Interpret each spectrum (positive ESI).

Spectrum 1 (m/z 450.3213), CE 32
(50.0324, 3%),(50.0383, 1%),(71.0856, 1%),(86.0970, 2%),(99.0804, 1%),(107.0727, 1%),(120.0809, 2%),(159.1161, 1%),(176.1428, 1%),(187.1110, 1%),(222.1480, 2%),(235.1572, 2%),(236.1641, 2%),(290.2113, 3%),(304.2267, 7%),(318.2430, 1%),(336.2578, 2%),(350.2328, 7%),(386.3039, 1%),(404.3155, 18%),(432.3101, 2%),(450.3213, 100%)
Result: Composition C26H44NO5+; not identified further. Retention time: 11.9 min.
Peak formulas, by exact mass: 71.0856 C5H11+ | 86.0970 C5H12N+ | 99.0804 C6H11O+ | 120.0809 C8H10N+ | 159.1161 C12H15+ | 176.1428 C12H18N+ | 187.1110 C13H15O+ | 222.1480 C13H20NO2+ | 236.1641 C14H22NO2+ | 290.2113 C18H28NO2+ | 304.2267 C19H30NO2+ | 318.2430 C20H32NO2+ | 350.2328 C20H32NO4+ | 404.3155 C25H42NO3+ | 432.3101 C26H42NO4+ | 450.3213 precursor

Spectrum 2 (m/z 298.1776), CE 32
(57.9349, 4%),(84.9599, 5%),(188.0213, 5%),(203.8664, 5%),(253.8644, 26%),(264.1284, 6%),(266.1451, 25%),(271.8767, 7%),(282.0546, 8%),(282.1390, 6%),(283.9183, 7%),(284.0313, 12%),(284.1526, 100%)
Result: Unassigned. Retention time: 11.9 min.

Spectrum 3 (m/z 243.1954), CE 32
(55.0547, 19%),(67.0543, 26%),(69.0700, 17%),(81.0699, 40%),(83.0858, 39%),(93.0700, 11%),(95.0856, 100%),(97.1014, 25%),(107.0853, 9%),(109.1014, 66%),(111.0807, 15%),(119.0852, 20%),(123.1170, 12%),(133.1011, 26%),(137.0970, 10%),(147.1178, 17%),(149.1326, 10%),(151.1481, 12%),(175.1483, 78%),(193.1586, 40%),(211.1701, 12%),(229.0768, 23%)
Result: Composition C14H27O3+; not identified further. Retention time: 11.9 min.
Peak formulas, by exact mass: 55.0547 C4H7+ | 67.0543 C5H7+ | 69.0700 C5H9+ | 81.0699 C6H9+ | 83.0858 C6H11+ | 93.0700 C7H9+ | 95.0856 C7H11+ | 97.1014 C7H13+ | 107.0853 C8H11+ | 109.1014 C8H13+ | 111.0807 C7H11O+ | 119.0852 C9H11+ | 123.1170 C9H15+ | 133.1011 C10H13+ | 147.1178 C11H15+ | 149.1326 C11H17+ | 151.1481 C11H19+ | 175.1483 C13H19+ | 193.1586 C13H21O+ | 211.1701 C13H23O2+

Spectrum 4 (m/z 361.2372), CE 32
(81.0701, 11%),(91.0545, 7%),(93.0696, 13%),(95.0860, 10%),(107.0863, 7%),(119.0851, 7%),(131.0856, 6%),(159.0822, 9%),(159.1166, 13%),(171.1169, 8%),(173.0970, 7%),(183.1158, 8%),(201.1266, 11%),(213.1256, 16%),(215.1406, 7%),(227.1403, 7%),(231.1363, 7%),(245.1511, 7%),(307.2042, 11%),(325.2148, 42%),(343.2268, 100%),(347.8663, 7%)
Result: Composition C22H33O4+; not identified further. Retention time: 11.9 min.
Peak formulas, by exact mass: 81.0701 C6H9+ | 91.0545 C7H7+ | 93.0696 C7H9+ | 95.0860 C7H11+ | 107.0863 C8H11+ | 119.0851 C9H11+ | 131.0856 C10H11+ | 159.1166 C12H15+ | 171.1169 C13H15+ | 173.0970 C12H13O+ | 201.1266 C14H17O+ | 343.2268 C22H31O3+

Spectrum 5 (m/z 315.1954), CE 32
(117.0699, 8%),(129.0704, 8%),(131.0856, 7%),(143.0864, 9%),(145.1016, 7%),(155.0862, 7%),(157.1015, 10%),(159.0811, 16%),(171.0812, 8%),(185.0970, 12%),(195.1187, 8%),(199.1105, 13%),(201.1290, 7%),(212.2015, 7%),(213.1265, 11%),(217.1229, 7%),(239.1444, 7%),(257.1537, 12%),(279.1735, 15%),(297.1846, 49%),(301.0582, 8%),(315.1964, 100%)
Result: Composition C20H27O3+; not identified further. Retention time: 11.9 min.
Candidates for C20H28O4 [M+H-H2O]+, with the chance of each: PGB3 (LMFA03010141), CCC=CCC(O)C=CC1=C(CC=CCCCC(=O)O)C(=O)CC1 15% | something else 85%
Peak formulas, by exact mass: 117.0699 C9H9+ | 129.0704 C10H9+ | 131.0856 C10H11+ | 143.0864 C11H11+ | 145.1016 C11H13+ | 155.0862 C12H11+ | 157.1015 C12H13+ | 159.0811 C11H11O+ | 171.0812 C12H11O+ | 185.0970 C13H13O+ | 217.1229 C14H17O2+ | 257.1537 C17H21O2+ | 279.1735 C20H23O+ | 297.1846 C20H25O2+ | 315.1964 precursor

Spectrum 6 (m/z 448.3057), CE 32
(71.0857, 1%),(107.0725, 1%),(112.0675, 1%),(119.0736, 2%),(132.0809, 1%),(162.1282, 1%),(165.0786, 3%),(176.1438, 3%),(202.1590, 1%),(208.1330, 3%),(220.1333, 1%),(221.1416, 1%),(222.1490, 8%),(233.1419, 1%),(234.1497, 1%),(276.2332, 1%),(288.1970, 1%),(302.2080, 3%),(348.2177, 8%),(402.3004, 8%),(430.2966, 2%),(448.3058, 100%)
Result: Composition C26H42NO5+; not identified further. Retention time: 11.9 min.
Peak formulas, by exact mass: 71.0857 C5H11+ | 107.0725 C7H9N+• | 119.0736 C8H9N+• | 132.0809 C9H10N+ | 162.1282 C11H16N+ | 165.0786 C9H11NO2+• | 176.1438 C12H18N+ | 202.1590 C14H20N+ | 208.1330 C12H18NO2+ | 220.1333 C13H18NO2+ | 221.1416 C13H19NO2+• | 222.1490 C13H20NO2+ | 233.1419 C14H19NO2+• | 234.1497 C14H20NO2+ | 276.2332 C18H30NO+ | 288.1970 C18H26NO2+ | 348.2177 C20H30NO4+ | 402.3004 C25H40NO3+ | 430.2966 C26H40NO4+ | 448.3058 precursor

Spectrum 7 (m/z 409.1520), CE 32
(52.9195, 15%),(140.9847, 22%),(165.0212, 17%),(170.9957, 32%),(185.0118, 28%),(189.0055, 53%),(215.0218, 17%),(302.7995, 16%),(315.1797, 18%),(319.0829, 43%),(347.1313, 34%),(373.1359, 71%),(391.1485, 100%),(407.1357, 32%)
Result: Not annotated. Retention time: 11.9 min.

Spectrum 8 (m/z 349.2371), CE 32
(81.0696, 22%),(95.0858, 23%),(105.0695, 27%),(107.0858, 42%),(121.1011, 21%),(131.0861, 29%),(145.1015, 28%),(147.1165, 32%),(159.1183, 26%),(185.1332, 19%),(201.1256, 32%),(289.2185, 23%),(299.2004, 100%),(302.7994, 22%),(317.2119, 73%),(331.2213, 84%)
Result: Composition C21H33O4+; not identified further. Retention time: 11.9 min.
Peak formulas, by exact mass: 81.0696 C6H9+ | 95.0858 C7H11+ | 105.0695 C8H9+ | 107.0858 C8H11+ | 121.1011 C9H13+ | 131.0861 C10H11+ | 145.1015 C11H13+ | 147.1165 C11H15+ | 185.1332 C14H17+ | 299.2004 C20H27O2+ | 317.2119 C20H29O3+

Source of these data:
Species: Homo sapiens
Acquired on: Thermo Q Exactive HF-X Orbitrap
Study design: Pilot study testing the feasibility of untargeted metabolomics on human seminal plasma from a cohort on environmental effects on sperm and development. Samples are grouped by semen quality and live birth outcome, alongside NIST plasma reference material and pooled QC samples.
This injection: clinical group: normal semen quality; birth outcome: Not-live birth; material: seminal plasma; seminal quality: NSQ
Title: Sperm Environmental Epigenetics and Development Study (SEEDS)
